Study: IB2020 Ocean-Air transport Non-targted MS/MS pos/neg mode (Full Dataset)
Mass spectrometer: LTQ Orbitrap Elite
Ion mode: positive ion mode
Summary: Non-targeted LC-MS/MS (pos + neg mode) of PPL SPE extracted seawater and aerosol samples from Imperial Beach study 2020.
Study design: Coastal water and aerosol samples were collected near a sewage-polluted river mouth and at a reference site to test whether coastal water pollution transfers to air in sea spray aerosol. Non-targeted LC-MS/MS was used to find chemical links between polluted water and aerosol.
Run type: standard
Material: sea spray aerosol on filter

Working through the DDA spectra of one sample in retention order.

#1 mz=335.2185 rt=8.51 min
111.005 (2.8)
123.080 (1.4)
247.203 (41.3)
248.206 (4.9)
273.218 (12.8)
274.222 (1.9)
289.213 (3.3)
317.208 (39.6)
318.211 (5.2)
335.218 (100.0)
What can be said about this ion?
C18H32NaO4+; most likely C18H32O4 as [M+Na]+. No structure assigned. Estimated probability 0.98.
Peak formulas, by exact mass: 111.005 C3H4NaO3+; 247.203 C15H28NaO+ loss of C3H4O3; 273.218 C17H30NaO+ loss of CH2O3; 289.213 C17H30NaO2+ loss of CH2O2; 317.208 C18H30NaO3+ loss of H2O; 335.218 C18H32NaO4+ (precursor)

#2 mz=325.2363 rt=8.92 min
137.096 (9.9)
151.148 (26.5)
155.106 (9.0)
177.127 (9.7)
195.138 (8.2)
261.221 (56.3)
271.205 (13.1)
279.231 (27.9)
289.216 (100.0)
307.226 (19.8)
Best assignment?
C19H33O4+; most likely C19H32O4 as [M+H]+. No structure assigned. Estimated probability 0.92.
Peak formulas, by exact mass: 137.096 C9H13O+; 151.148 C11H19+; 155.106 C9H15O2+; 177.127 C12H17O+; 195.138 C12H19O2+; 261.221 C18H29O+ loss of CH2O2 + H2O; 271.205 C19H27O+ loss of 3 H2O; 279.231 C18H31O2+ loss of CH2O2; 289.216 C19H29O2+ loss of 2 H2O; 307.226 C19H31O3+ loss of H2O

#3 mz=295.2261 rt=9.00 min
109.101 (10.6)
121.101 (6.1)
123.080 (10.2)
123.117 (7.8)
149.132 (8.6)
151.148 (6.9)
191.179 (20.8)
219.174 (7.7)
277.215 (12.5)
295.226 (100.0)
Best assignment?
The ion is C18H31O3+. Estimated probability 0.99.
Peak formulas, by exact mass: 109.101 C8H13+; 121.101 C9H13+; 123.117 C9H15+; 149.132 C11H17+; 151.148 C11H19+; 191.179 C14H23+; 219.174 C15H23O+ loss of C3H8O2; 277.215 C18H29O2+ loss of H2O; 295.226 C18H31O3+ (precursor)

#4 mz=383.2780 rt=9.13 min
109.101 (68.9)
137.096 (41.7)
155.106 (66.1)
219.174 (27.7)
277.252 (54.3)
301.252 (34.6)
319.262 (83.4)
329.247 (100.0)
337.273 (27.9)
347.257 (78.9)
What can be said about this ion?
C22H39O5+; most likely C22H38O5 as [M+H]+. No structure assigned. Estimated probability 0.85.
Peak formulas, by exact mass: 109.101 C8H13+; 137.096 C9H13O+; 155.106 C9H15O2+; 219.174 C15H23O+; 277.252 C19H33O+; 301.252 C21H33O+ loss of CH6O4; 319.262 C21H35O2+ loss of CH2O2 + H2O; 329.247 C22H33O2+ loss of 3 H2O; 337.273 C21H37O3+ loss of CH2O2; 347.257 C22H35O3+ loss of 2 H2O

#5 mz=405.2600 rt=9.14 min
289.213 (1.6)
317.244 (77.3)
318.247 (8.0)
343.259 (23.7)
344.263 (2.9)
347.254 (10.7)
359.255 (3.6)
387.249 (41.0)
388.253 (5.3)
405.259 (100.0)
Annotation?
C22H38NaO5+; most likely C22H38O5 as [M+Na]+. No structure assigned. Estimated probability 0.96.
Peak formulas, by exact mass: 317.244 C19H34NaO2+ loss of C3H4O3; 343.259 C21H36NaO2+ loss of CH2O3; 347.254 C20H36NaO3+ loss of C2H2O2; 359.255 C21H36NaO3+ loss of CH2O2; 387.249 C22H36NaO4+ loss of H2O; 405.259 C22H38NaO5+ (precursor)

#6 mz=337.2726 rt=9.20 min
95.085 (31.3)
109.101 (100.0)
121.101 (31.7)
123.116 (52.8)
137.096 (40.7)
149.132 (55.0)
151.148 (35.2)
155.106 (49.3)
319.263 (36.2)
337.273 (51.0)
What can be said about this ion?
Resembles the [M+H]+ spectrum of FA 18:3;O (m/z 295.2268); the precursor differs by +C3H6. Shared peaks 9, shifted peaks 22. So [M+H]+ of C21H36O3. The formula is firmer than the structure. Possibly an in-source product of 4.
Peak formulas, by exact mass: 95.085 C7H11+; 109.101 C8H13+; 121.101 C9H13+; 123.116 C9H15+; 137.096 C9H13O+; 149.132 C11H17+; 151.148 C11H19+; 319.263 C21H35O2+ loss of H2O; 337.273 C21H37O3+ (precursor)

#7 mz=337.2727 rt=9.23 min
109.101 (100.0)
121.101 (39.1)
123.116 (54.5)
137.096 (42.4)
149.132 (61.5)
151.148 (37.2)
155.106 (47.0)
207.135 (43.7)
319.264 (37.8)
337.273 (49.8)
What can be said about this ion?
The ion is C21H37O3+. Estimated probability 0.97.
Peak formulas, by exact mass: 109.101 C8H13+; 121.101 C9H13+; 123.116 C9H15+; 137.096 C9H13O+; 149.132 C11H17+; 151.148 C11H19+; 155.106 C9H15O2+; 319.264 C21H35O2+ loss of H2O; 337.273 C21H37O3+ (precursor)
Possible structures for C21H36O3 [M+H]+ (probability): Plakortone C, CCC=CC(CC)CC(C)CC1(CC)CC2(CC)OC(=O)CC2O1 (6%); CCC1CC(C)CCCC(C)=CCCOC(=O)CCC(C)(C)C1=O (4%); 4,5,5,7,8,9-hexamethyl-1-oxacyclohexadec-13-ene-2,6-dione, CC1CCCC=CCCOC(=O)CC(C)C(C)(C)C(=O)C(C)C1C (3%); other (87%)

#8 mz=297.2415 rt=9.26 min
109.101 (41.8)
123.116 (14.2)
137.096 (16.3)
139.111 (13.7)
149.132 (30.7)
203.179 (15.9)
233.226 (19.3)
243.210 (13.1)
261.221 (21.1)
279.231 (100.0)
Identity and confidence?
C18H33O3+; most likely C18H32O3 as [M+H]+. No structure assigned. Estimated probability 0.77.
Peak formulas, by exact mass: 109.101 C8H13+; 123.116 C9H15+; 137.096 C9H13O+; 139.111 C9H15O+; 149.132 C11H17+; 203.179 C15H23+ loss of C3H10O3; 233.226 C17H29+ loss of CH2O2 + H2O; 243.210 C18H27+ loss of 3 H2O; 261.221 C18H29O+ loss of 2 H2O; 279.231 C18H31O2+ loss of H2O

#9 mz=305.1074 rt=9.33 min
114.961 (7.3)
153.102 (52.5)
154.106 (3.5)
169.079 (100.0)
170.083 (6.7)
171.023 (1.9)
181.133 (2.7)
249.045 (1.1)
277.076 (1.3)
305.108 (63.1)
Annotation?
diazinon, CCOP(=S)(OCC)Oc1cc(C)nc(C(C)C)n1; C12H21N2O3PS, [M+H]+. No standard was run. Class: Carboxylic acids and derivatives. Estimated probability 0.93.
Peak formulas, by exact mass: 114.961 H4O3PS+; 169.079 C8H13N2S+; 305.108 C12H22N2O3PS+ (precursor)
Possible structures for C12H21N2O3PS [M+H]+ (probability): diazinon, CCOP(=S)(OCC)Oc1cc(C)nc(C(C)C)n1 (93%); other (7%)

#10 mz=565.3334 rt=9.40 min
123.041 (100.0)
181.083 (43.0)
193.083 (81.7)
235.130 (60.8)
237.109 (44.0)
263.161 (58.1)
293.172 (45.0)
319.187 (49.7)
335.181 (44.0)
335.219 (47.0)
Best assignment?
No confident match or formula.

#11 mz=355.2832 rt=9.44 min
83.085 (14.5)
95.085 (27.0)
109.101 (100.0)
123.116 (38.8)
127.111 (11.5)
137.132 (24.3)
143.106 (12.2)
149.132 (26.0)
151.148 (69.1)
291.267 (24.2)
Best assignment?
C21H39O4+; most likely C21H38O4 as [M+H]+. No structure assigned. Estimated probability 0.81.
Peak formulas, by exact mass: 83.085 C6H11+; 95.085 C7H11+; 109.101 C8H13+; 123.116 C9H15+; 127.111 C8H15O+; 137.132 C10H17+; 143.106 C8H15O2+; 149.132 C11H17+; 151.148 C11H19+; 291.267 C20H35O+ loss of CH2O2 + H2O

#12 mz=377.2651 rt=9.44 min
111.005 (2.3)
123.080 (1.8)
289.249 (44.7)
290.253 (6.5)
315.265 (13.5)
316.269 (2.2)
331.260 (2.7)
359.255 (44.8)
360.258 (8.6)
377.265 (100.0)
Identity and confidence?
The ion is C21H38NaO4+. Estimated probability 0.98.
Peak formulas, by exact mass: 111.005 C3H4NaO3+; 289.249 C18H34NaO+ loss of C3H4O3; 315.265 C20H36NaO+ loss of CH2O3; 331.260 C20H36NaO2+ loss of CH2O2; 359.255 C21H36NaO3+ loss of H2O; 377.265 C21H38NaO4+ (precursor)
